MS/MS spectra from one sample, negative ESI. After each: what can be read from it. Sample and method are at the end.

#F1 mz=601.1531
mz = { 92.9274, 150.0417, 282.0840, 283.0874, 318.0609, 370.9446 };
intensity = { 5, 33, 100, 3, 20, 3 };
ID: Composition C20H26ClN10O10-; not identified further. This ion alone may not settle the call. Estimated probability 0.90. Retention 5.0 min. Energy setting: 35.

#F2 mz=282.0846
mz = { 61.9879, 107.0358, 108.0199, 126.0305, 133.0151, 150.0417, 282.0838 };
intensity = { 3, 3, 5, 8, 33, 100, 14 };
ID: Neutral losses: C5H8O4 (an anhydropentose) to 150.0417. [M-H]-, C10H13N5O5, Nc1nc(=O)c2ncn(C3OC(CO)C(O)C3O)c2[nH]1, Guanosine [level 2]. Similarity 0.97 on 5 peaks. Co-elutes with F1, which gives this ion as a fragment: possibly formed in the source. Retention 5.0 min. Energy setting: 35.

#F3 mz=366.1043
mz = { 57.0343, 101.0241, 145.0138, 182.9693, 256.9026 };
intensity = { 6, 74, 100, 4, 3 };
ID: Level 4: C13H21NO11 | [M-H]-. Retention 5.1 min. Energy setting: 35.

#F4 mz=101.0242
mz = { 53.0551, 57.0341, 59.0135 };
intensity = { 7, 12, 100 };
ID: Composition C4H5O3-; not identified further. Estimated probability 0.91. Retention 5.0 min. Energy setting: 35.

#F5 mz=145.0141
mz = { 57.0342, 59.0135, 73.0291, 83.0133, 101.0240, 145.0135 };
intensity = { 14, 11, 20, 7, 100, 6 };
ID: Composition C5H5O5-; not identified further. Estimated probability 0.99. Retention 5.0 min. Energy setting: 35.

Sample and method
Organism: Vibrio cholerae
Acquired on: Thermo Fusion Orbitrap
Genotype: wild type
Material: bacterial cells
Strain: N16961 background
Method: hilic neg
Sample: sample source: Bacterial origin
Study: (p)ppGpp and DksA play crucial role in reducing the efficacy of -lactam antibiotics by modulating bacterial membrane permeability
